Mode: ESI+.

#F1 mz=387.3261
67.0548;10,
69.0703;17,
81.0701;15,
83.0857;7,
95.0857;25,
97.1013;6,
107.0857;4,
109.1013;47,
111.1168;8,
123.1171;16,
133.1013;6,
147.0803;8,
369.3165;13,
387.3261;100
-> The ion is C26H43O2+. Retention 402 s.
Peaks:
  67.0548 C5H7+
  69.0703 C5H9+
  81.0701 C6H9+
  83.0857 C6H11+
  95.0857 C7H11+
  97.1013 C7H13+
  107.0857 C8H11+
  109.1013 C8H13+
  111.1168 C8H15+
  123.1171 C9H15+
  133.1013 C10H13+
  147.0803 C10H11O+
  369.3165 C26H41O+ loss of H2O
  387.3261 C26H43O2+ precursor

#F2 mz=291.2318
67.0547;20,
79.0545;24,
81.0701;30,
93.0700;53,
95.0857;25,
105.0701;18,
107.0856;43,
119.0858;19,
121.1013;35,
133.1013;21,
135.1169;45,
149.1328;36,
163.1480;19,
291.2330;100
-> The ion is C19H31O2+. Class: Fatty Acyls. Retention 405 s.
Peaks:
  67.0547 C5H7+
  79.0545 C6H7+
  81.0701 C6H9+
  93.0700 C7H9+ loss of C12H22O2
  95.0857 C7H11+ loss of C12H20O2
  105.0701 C8H9+ loss of C11H22O2
  107.0856 C8H11+ loss of C11H20O2
  119.0858 C9H11+ loss of C10H20O2
  121.1013 C9H13+ loss of C10H18O2
  133.1013 C10H13+ loss of C9H18O2
  135.1169 C10H15+ loss of C9H16O2
  149.1328 C11H17+ loss of C8H14O2
  163.1480 C12H19+ loss of C7H12O2
  291.2330 C19H31O2+ precursor

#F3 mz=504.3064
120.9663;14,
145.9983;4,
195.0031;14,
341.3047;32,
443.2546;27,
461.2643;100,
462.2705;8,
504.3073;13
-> [M+Na]+ of LPE 18:0, C23H48NO7P; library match, given at the level the spectrum supports. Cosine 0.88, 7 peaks. Retention 408 s.
Peaks:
  145.9983 C2H6NNaO3P+
  195.0031 C3H9NaO6P+
  341.3047 C21H41O3+ loss of C2H7NNaO4P
  443.2546 C21H41NaO6P+ loss of C2H7NO
  461.2643 C21H43NaO7P+ loss of C2H5N
  504.3073 C23H48NNaO7P+ precursor

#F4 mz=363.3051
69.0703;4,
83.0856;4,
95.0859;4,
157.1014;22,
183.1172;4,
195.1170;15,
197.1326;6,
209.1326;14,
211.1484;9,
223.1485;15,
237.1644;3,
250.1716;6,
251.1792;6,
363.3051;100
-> The ion is C27H39+. Retention 410 s.
Peaks:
  69.0703 C5H9+
  83.0856 C6H11+
  95.0859 C7H11+
  157.1014 C12H13+
  183.1172 C14H15+ loss of C13H24
  195.1170 C15H15+ loss of C12H24
  197.1326 C15H17+ loss of C12H22
  209.1326 C16H17+ loss of C11H22
  211.1484 C16H19+ loss of C11H20
  223.1485 C17H19+ loss of C10H20
  237.1644 C18H21+ loss of C9H18
  250.1716 C19H22+•
  251.1792 C19H23+ loss of C8H16
  363.3051 C27H39+ precursor

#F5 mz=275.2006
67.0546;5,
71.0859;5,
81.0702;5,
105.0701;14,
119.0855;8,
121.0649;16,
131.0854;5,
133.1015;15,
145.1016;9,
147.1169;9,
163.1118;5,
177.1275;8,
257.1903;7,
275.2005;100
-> The ion is C18H27O2+. Class: Fatty Acyls. Retention 411 s.
Peaks:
  67.0546 C5H7+
  71.0859 C5H11+
  81.0702 C6H9+ loss of C12H18O2
  105.0701 C8H9+ loss of C10H18O2
  119.0855 C9H11+ loss of C9H16O2
  121.0649 C8H9O+ loss of C10H18O
  131.0854 C10H11+ loss of C8H16O2
  133.1015 C10H13+ loss of C8H14O2
  145.1016 C11H13+ loss of C7H14O2
  147.1169 C11H15+ loss of C7H12O2
  163.1118 C11H15O+ loss of C7H12O
  177.1275 C12H17O+ loss of C6H10O
  257.1903 C18H25O+ loss of H2O
  275.2005 C18H27O2+ precursor

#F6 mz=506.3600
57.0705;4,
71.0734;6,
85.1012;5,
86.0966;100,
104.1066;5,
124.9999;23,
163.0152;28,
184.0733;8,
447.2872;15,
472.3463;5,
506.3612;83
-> The ion is C26H53NO6P+. Class: Glycerophospholipids. Retention 411 s.
Peaks:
  57.0705 C4H9+
  85.1012 C6H13+
  86.0966 C5H12N+
  104.1066 C5H14NO+
  124.9999 C2H6O4P+
  163.0152 C5H8O4P+
  184.0733 C5H15NO4P+
  447.2872 C23H44O6P+ loss of C3H9N
  506.3612 C26H53NO6P+ precursor

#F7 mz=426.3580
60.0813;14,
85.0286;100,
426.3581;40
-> The ion is C25H48NO4+. Class: Fatty Acyls. Retention 411 s.
Peaks:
  60.0813 C3H10N+
  85.0286 C4H5O2+
  426.3581 C25H48NO4+ precursor

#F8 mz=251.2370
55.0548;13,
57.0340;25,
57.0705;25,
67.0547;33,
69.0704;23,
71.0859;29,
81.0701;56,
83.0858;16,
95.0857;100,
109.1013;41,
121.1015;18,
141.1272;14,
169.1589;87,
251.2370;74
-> The ion is C17H31O+. Class: Organooxygen compounds. Retention 412 s.
Peaks:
  55.0548 C4H7+ loss of C13H24O
  57.0340 C3H5O+ loss of C14H26
  57.0705 C4H9+ loss of C13H22O
  67.0547 C5H7+ loss of C12H24O
  69.0704 C5H9+ loss of C12H22O
  71.0859 C5H11+ loss of C12H20O
  81.0701 C6H9+ loss of C11H22O
  83.0858 C6H11+ loss of C11H20O
  95.0857 C7H11+ loss of C10H20O
  109.1013 C8H13+ loss of C9H18O
  121.1015 C9H13+ loss of C8H18O
  141.1272 C9H17O+ loss of C8H14
  169.1589 C11H21O+ loss of C6H10
  251.2370 C17H31O+ precursor

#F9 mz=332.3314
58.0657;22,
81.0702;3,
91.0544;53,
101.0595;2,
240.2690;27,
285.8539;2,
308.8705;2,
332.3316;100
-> The ion is C23H42N+. Class: Benzene and substituted derivatives. Retention 414 s.
Peaks:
  58.0657 C3H8N+
  81.0702 C6H9+
  91.0544 C7H7+
  240.2690 C16H34N+ loss of C7H8
  332.3316 C23H42N+ precursor

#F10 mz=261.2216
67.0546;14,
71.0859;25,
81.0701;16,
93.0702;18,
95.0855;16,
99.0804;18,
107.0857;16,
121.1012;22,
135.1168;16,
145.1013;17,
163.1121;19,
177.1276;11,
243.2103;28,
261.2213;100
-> The ion is C18H29O+. Class: Fatty Acyls. Retention 414 s.
Peaks:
  67.0546 C5H7+ loss of C13H22O
  71.0859 C5H11+ loss of C13H18O
  81.0701 C6H9+ loss of C12H20O
  93.0702 C7H9+ loss of C11H20O
  95.0855 C7H11+ loss of C11H18O
  99.0804 C6H11O+ loss of C12H18
  107.0857 C8H11+ loss of C10H18O
  121.1012 C9H13+ loss of C9H16O
  135.1168 C10H15+ loss of C8H14O
  145.1013 C11H13+ loss of C7H16O
  163.1121 C11H15O+ loss of C7H14
  177.1276 C12H17O+ loss of C6H12
  243.2103 C18H27+ loss of H2O
  261.2213 C18H29O+ precursor

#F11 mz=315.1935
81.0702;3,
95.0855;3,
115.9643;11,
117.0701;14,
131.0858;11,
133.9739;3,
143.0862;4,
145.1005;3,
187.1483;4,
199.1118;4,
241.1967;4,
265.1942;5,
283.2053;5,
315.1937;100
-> The ion is C18H28NaO3+. Another ion of the same compound would help confirm this. Retention 415 s.
Peaks:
  81.0702 C6H9+
  95.0855 C7H11+
  117.0701 C9H9+ loss of C9H19NaO3
  131.0858 C10H11+ loss of C8H17NaO3
  143.0862 C11H11+ loss of C7H17NaO3
  145.1005 C11H13+ loss of C7H15NaO3
  187.1483 C14H19+ loss of C4H9NaO3
  315.1937 C18H28NaO3+ precursor

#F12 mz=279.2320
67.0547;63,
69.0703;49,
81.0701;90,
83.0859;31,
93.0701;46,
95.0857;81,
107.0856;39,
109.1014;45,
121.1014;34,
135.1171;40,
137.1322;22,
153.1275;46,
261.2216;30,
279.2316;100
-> The ion is C18H31O2+. Class: Fatty Acyls. Retention 415 s.
Peaks:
  67.0547 C5H7+
  69.0703 C5H9+
  81.0701 C6H9+ loss of C12H22O2
  83.0859 C6H11+ loss of C12H20O2
  93.0701 C7H9+ loss of C11H22O2
  95.0857 C7H11+ loss of C11H20O2
  107.0856 C8H11+ loss of C10H20O2
  109.1014 C8H13+ loss of C10H18O2
  121.1014 C9H13+ loss of C9H18O2
  135.1171 C10H15+ loss of C8H16O2
  137.1322 C10H17+ loss of C8H14O2
  153.1275 C10H17O+ loss of C8H14O
  261.2216 C18H29O+ loss of H2O
  279.2316 C18H31O2+ precursor

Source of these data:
Organism or sample type: Mus musculus
MS platform: Q Exactive
Sample: material: bladder; method: C18 reverse phase, positive ESI, Q Exactive; sex: female; extract: methanol-water (1:1)
Project: ABX 3D Mouse Plates 17-21
Tags: Antibiotics, mouse models
MassIVE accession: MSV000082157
